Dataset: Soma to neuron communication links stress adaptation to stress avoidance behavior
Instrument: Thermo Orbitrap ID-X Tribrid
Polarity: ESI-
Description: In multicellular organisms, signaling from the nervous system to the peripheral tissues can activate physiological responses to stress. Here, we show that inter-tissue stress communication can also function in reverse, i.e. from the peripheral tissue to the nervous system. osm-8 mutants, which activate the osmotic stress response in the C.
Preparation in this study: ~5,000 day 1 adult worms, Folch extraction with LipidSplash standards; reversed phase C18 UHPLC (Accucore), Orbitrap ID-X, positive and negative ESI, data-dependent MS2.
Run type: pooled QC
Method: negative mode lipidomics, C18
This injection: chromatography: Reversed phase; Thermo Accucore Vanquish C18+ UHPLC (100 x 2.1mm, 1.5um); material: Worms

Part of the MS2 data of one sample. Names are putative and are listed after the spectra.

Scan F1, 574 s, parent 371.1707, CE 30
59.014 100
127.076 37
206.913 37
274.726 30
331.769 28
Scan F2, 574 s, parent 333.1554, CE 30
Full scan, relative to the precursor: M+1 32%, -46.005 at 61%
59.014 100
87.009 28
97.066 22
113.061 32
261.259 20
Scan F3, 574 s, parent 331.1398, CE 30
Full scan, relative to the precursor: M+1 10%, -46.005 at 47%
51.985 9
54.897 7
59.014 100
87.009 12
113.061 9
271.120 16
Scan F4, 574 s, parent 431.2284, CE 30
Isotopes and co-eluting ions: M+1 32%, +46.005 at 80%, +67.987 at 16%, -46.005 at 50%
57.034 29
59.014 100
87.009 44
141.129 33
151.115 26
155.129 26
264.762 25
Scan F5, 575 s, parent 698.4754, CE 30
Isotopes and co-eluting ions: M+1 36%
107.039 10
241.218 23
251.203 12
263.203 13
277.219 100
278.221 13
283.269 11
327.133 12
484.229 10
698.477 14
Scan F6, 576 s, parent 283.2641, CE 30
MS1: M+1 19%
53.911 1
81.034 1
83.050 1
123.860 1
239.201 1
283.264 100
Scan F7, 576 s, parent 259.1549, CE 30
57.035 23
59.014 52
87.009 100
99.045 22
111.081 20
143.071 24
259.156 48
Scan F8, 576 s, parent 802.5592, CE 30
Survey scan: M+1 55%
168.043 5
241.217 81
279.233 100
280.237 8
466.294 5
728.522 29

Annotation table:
F1 (371.1707): Ion formula C18H27O8-; adduct and structure open.
Assigned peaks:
- 127.076 C7H11O2-
- 59.014 C2H3O2-
F2 (333.1554): Ion formula C15H25O8-; adduct and structure open.
Assigned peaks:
- 113.061 C6H9O2-
- 97.066 C6H9O-
- 87.009 C3H3O3-
- 59.014 C2H3O2-
F3 (331.1398): Ion formula C15H23O8-; adduct and structure open.
Assigned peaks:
- 113.061 C6H9O2-
- 87.009 C3H3O3-
- 59.014 C2H3O2-
F4 (431.2284): Ion formula C21H35O9-; adduct and structure open.
Assigned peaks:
- 141.129 C9H17O-
- 87.009 C3H3O3-
- 59.014 C2H3O2-
- 57.034 C3H5O-
F5 (698.4754): C38H69NO8P-; most likely C38H70NO8P as [M-H]-. No structure assigned. Likely class: Glycerophospholipids.
Assigned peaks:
- 698.477 C38H69NO8P- (precursor)
- 263.203 C17H27O2-
- 251.203 C16H27O2-
- 241.218 C15H29O2-
F6 (283.2641): Ion formula C18H35O2-; adduct and structure open. Possibly formed in the source.
Assigned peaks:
- 283.264 C18H35O2- (precursor)
- 239.201 C15H27O2- (loss of C3H8)
- 83.050 C5H7O-
- 81.034 C5H5O-
F7 (259.1549): Ion formula C13H23O5-; adduct and structure open.
Assigned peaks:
- 259.156 C13H23O5- (precursor)
- 143.071 C7H11O3-
- 111.081 C7H11O-
- 99.045 C5H7O2-
- 87.009 C3H3O3-
- 59.014 C2H3O2-
- 57.035 C3H5O-
F8 (802.5592): Lipid: PC 15:0_18:2 (C41H78NO8P, [M+CH3COO]-).
Assigned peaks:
- 728.522 C40H75NO8P- (loss of C3H6O2)
- 466.294 C22H45NO7P-
- 279.233 C18H31O2-
- 241.217 C15H29O2-
- 168.043 C4H11NO4P-
